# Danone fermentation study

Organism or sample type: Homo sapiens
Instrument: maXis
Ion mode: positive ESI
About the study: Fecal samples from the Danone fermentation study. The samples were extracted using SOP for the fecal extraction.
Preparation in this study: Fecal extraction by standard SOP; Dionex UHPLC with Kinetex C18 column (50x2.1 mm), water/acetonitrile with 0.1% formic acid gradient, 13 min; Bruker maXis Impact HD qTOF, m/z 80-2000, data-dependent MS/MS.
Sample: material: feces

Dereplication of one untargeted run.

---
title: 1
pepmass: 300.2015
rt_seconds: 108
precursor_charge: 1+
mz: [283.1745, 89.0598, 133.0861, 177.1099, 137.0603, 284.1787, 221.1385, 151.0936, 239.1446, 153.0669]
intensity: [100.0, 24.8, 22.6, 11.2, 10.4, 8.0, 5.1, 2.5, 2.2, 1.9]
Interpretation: Peaks explained: 283.1745 C12H27O7+, 137.0603 C8H9O2+, 133.0861 C6H13O3+, 89.0598 C4H9O2+. Hexaethylene glycol, OCCOCCOCCOCCOCCOCCO; C12H26O7, [M+NH4]+. No standard was run. Likely class: Organooxygen compounds.
Structure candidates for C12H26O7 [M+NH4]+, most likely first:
- Hexaethylene glycol, OCCOCCOCCOCCOCCOCCO 0.92
- other 0.08

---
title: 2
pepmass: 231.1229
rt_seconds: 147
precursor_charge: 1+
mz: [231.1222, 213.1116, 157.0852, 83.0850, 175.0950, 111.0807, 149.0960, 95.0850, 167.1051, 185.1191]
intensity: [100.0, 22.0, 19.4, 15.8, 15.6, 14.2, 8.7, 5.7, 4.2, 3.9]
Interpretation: Fragments: 213.1116 C11H17O4+, 157.0852 C8H13O3+, 83.0850 C6H11+. The ion is C11H19O5+.

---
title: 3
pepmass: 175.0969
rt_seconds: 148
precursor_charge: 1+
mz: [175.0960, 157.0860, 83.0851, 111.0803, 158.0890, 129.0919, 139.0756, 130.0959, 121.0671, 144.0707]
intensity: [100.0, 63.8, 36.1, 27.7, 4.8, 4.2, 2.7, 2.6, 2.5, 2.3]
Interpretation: C8H14O4, seen as [M+H]+. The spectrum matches Suberic acid, O=C(O)CCCCCCC(=O)O (MSI level 2). Shorthand FA 8:1;O2. Regioisomers cannot be ruled out by MS2. Compound class: Lipids and lipid-like molecules > Fatty Acyls. May be an in-source fragment of 2.

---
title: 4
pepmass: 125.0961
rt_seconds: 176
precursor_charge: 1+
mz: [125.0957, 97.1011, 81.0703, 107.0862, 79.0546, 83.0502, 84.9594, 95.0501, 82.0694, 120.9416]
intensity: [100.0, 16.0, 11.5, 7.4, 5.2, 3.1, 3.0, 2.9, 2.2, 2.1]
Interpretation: Main product ions: 97.1011 C7H13+, 81.0703 C6H9+. The ion is C8H13O+.

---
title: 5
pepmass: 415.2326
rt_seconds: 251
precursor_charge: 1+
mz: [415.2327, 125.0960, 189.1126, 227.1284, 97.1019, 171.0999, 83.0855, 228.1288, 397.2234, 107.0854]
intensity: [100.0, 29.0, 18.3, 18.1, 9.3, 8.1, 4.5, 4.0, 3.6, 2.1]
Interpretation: Fragment formulas: 227.1284 C12H19O4+, 189.1126 C9H17O4+, 125.0960 C8H13O+, 97.1019 C7H13+. The ion is C21H35O8+.

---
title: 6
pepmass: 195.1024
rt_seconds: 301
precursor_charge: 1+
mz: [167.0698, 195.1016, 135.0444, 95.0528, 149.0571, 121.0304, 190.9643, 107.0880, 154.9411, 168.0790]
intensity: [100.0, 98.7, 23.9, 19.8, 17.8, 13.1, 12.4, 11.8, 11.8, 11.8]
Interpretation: The ion is C11H15O3+.
Structure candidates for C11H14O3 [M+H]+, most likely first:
- Butyl paraben, CCCCOC(=O)c1ccc(O)cc1 0.10
- other 0.90

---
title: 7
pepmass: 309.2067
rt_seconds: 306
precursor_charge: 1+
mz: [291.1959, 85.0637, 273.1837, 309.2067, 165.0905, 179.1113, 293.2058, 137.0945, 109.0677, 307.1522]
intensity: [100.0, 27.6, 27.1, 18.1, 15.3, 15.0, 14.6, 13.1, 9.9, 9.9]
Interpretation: Peaks explained: 291.1959 C18H27O3+, 165.0905 C10H13O2+. The ion is C18H29O4+.

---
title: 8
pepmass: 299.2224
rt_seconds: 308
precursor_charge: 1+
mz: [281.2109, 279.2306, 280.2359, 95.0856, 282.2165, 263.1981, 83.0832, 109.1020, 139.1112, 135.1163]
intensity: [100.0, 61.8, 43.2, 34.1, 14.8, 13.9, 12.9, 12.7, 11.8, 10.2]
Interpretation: Assigned ions: 281.2109 C17H29O3+, 109.1020 C8H13+, 95.0856 C7H11+. The ion is C17H31O4+.

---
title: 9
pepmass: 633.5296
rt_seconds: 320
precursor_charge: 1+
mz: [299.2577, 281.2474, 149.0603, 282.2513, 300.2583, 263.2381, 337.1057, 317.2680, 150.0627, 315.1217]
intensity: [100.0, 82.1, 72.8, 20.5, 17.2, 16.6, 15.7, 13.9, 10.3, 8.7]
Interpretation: Peaks explained: 299.2577 C18H35O3+, 281.2474 C18H33O2+. The ion is C36H73O8+. Likely class: Fatty Acyls.

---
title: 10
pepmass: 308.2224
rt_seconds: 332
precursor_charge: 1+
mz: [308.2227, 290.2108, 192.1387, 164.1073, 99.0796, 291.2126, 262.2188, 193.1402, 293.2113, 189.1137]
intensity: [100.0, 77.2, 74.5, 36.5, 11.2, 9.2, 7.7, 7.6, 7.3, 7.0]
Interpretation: Fragments: 290.2108 C18H28NO2+, 192.1387 C12H18NO+, 164.1073 C10H14NO+, 99.0796 C6H11O+. Ion C18H30NO3+, likely [M+H]+ of C18H29NO3; structure open.
Structure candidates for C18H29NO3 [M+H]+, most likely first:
- CCCCCc1ccc(C(=O)CCCCCCCC(=O)O)[nH]1 (in silico) 0.15
- other 0.85

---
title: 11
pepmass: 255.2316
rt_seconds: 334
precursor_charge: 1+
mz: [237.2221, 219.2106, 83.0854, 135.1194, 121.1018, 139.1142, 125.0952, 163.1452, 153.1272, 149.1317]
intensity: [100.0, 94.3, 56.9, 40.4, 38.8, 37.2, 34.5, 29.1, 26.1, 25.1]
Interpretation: Fragment formulas: 237.2221 C16H29O+, 219.2106 C16H27+, 121.1018 C9H13+, 83.0854 C6H11+. The ion is C16H31O2+.

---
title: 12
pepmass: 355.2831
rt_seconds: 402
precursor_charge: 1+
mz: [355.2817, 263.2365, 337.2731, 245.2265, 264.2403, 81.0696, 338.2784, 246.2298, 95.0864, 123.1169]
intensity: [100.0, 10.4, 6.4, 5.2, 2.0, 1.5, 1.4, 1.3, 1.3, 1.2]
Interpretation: Main product ions: 337.2731 C21H37O3+, 263.2365 C18H31O+, 245.2265 C18H29+. [M+H]+ of C21H38O4. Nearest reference: MG 18:2; the fit is partial. Compound class: monoacylglycerol.

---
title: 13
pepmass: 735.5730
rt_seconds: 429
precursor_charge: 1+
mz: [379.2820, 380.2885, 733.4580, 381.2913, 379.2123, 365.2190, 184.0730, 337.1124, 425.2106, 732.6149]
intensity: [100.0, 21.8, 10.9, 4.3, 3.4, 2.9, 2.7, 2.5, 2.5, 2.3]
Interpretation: The ion is C42H80NaO8+.

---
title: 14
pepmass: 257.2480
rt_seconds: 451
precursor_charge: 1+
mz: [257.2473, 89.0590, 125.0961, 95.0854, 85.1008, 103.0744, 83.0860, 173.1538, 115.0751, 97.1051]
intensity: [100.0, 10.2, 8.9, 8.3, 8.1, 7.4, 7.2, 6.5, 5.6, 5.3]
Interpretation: Assigned ions: 125.0961 C8H13O+, 103.0744 C5H11O2+, 95.0854 C7H11+, 85.1008 C6H13+. The ion is C16H33O2+. Likely class: Fatty Acyls.

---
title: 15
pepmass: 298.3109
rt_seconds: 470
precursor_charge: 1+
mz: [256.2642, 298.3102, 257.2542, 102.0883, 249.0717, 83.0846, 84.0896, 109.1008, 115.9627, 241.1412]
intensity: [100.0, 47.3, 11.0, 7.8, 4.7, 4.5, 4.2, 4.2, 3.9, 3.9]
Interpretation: Peaks explained: 256.2642 C16H34NO+, 109.1008 C8H13+, 83.0846 C6H11+. Ion C19H40NO+, likely [M+H]+ of C19H39NO; structure open.
Structure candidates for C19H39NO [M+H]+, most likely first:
- Hexadecanoic acid propylamide, CCCCCCCCCCCCCCCC(=O)NCCC 0.11
- Palmitoylisopropylamide, CCCCCCCCCCCCCCCC(=O)NC(C)C 0.04
- other 0.85
